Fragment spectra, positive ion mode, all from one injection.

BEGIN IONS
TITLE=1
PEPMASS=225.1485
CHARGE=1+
71.0499 34 C4H7O+
83.0862 8 C6H11+
95.0860 8 C7H11+
97.0653 14 C6H9O+
99.0446 100 C5H7O2+
107.0860 34 C8H11+
109.0652 28 C7H9O+
121.1016 14 C9H13+
123.0808 18 C8H11O+
123.1171 18 C9H15+
125.0963 9 C8H13O+
147.1166 8 C11H15+ (C2H6O3 lost)
149.0963 14 C10H13O+ (C3H8O2 lost)
165.1276 19 C11H17O+ (C2H4O2 lost)
167.1069 35 C10H15O2+ (C3H6O lost)
183.1381 36 C11H19O2+ (C2H2O lost)
207.1385 10 C13H19O2+ (H2O lost)
225.1483 27 precursor
END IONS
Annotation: Composition C13H21O3+; not identified further. (p = 1.00). Collision energy 27.5.

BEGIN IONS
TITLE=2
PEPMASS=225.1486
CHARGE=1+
67.0551 30 C5H7+
81.0706 21 C6H9+
83.0498 19 C5H7O+
93.0705 18 C7H9+
95.0497 17 C6H7O+
95.0861 100 C7H11+
99.0446 45 C5H7O2+
105.0704 21 C8H9+
107.0860 34 C8H11+
109.0653 22 C7H9O+
119.0859 35 C9H11+
121.1015 22 C9H13+
123.0808 64 C8H11O+
149.0962 37 C10H13O+ (C3H8O2 lost)
163.1118 23 C11H15O+ (C2H6O2 lost)
189.1275 16 C13H17O+ (2 H2O lost)
207.1382 40 C13H19O2+ (H2O lost)
225.1484 27 precursor
END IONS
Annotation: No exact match. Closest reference: Walleminone, C=C1CC(O)C(O)C(C)C(=O)CC2C1CC2(C)C ([M+H]+ 253.1798), shifted by -28.0313 (-C2H4). Likely C13H20O3, observed as [M+H]+. The scaffold is a hypothesis. Collision energy 27.5.

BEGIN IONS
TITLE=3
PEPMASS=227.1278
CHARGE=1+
67.0551 20
71.0500 15
79.0549 20 C6H7+
85.0654 100 C5H9O+
91.0548 15 C7H7+
93.0705 20 C7H9+
105.0703 14 C8H9+
107.0859 23 C8H11+
119.0858 15 C9H11+
121.1015 19 C9H13+
131.0856 61 C10H11+ (C2H8O4 lost)
145.1012 25 C11H13+ (CH6O4 lost)
149.0962 63 C10H13O+ (C2H6O3 lost)
163.1117 24 C11H15O+ (CH2O2 + H2O lost)
167.1068 32 C10H15O2+ (C2H4O2 lost)
191.1067 59 C12H15O2+ (2 H2O lost)
209.1173 56 C12H17O3+ (H2O lost)
227.1278 32 precursor
END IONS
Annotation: Formula C12H18O4, ion [M+H]+. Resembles 12-hydroxyjasmonic acid (O=C(O)CC1CCC(=O)C1CC=CCCO) but not peak for peak; possibly an isomer. Class: Fatty Acyls. Collision energy 27.5.

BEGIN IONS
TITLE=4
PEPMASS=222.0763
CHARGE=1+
70.0660 7 C4H8N+
98.9760 8
115.0547 10 C9H7+
116.0710 5
118.0656 4
130.0654 100 C9H8N+ (C2H4O4 lost)
133.0650 12 C9H9O+ (C2H3NO3 lost)
143.0612 3
148.0758 12 C9H10NO+ (C2H2O3 lost)
158.0602 85 C10H8NO+ (CH2O2 + H2O lost)
159.0639 4
160.1123 3
176.0708 8 C10H10NO2+ (CH2O2 lost)
176.0899 4
186.0551 7 C11H8NO2+ (2 H2O lost)
192.1020 3
204.0657 19 C11H10NO3+ (H2O lost)
222.0768 7 precursor
END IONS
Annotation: C11H12NO4+; most likely C11H11NO4 as [M+H]+. No structure assigned. (p = 0.94). Collision energy 27.5.

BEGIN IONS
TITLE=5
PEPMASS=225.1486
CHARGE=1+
67.0551 30 C5H7+
69.0343 100 C4H5O+
79.0550 18 C6H7+
81.0706 41 C6H9+
93.0705 23 C7H9+
95.0861 26 C7H11+
105.0704 50 C8H9+
107.0859 20 C8H11+
109.0652 26 C7H9O+
119.0859 29 C9H11+
121.1014 26 C9H13+
133.1013 53 C10H13+ (C3H8O3 lost)
137.0962 48 C9H13O+ (C4H8O2 lost)
139.1119 23 C9H15O+ (C4H6O2 lost)
147.1170 40 C11H15+ (C2H6O3 lost)
161.1325 18 C12H17+ (CH2O2 + H2O lost)
189.1275 30 C13H17O+ (2 H2O lost)
207.1382 40 C13H19O2+ (H2O lost)
END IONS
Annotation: C13H21O3+; most likely C13H20O3 as [M+H]+. No structure assigned. (p = 0.99). Collision energy 27.5.

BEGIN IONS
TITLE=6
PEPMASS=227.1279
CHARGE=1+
67.0551 25
71.0500 19
79.0549 23 C6H7+
85.0655 100 C5H9O+
93.0705 20 C7H9+
105.0704 18 C8H9+
107.0860 28 C8H11+
119.0860 16 C9H11+
121.0650 14 C8H9O+
121.1014 21 C9H13+
131.0857 61 C10H11+ (C2H8O4 lost)
145.1014 27 C11H13+ (CH6O4 lost)
149.0963 62 C10H13O+ (C2H6O3 lost)
163.1120 24 C11H15O+ (CH2O2 + H2O lost)
167.1068 32 C10H15O2+ (C2H4O2 lost)
191.1068 63 C12H15O2+ (2 H2O lost)
209.1174 58 C12H17O3+ (H2O lost)
227.1281 32 precursor
END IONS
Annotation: Tentative: 12-hydroxyjasmonic acid (C12H18O4, [M+H]+), C(C(=O)O)C1CCC(=O)C1CC=CCCO, or a close isomer. Belongs to Fatty Acyls. Collision energy 27.5.

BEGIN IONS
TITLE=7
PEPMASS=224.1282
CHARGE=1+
56.9656 11
72.0816 28 C4H10N+
79.0549 10 C6H7+
81.0705 9 C6H9+
84.0816 9 C5H10N+
91.0548 10 C7H7+
98.9759 17
103.0548 11 C8H7+
105.0703 36 C8H9+
110.0969 10 C7H12N+
118.0654 13 C8H8N+
120.0811 20 C8H10N+
160.1122 100 C11H14N+ (CH2O2 + H2O lost)
178.1228 88 C11H16NO+ (CH2O2 lost)
194.0695 10
203.0754 28
206.1174 15 C12H16NO2+ (H2O lost)
224.1281 50 precursor
END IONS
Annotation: Composition C12H18NO3+; not identified further. Class: Carboxylic acids and derivatives. (p = 1.00). Collision energy 27.5.

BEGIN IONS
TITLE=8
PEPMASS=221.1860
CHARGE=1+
60.0817 3
104.1075 100 C5H14NO+
END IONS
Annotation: Composition C10H25N2O3+; not identified further. Class: Carboxylic acids and derivatives. (p = 0.95). Collision energy 27.5.

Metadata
Organism listed for the study: Calystegia hederacea
MS platform: Q Exactive
Project: Reference metabolome of Calystegia hederacea, several tissues, redundant spectra removed
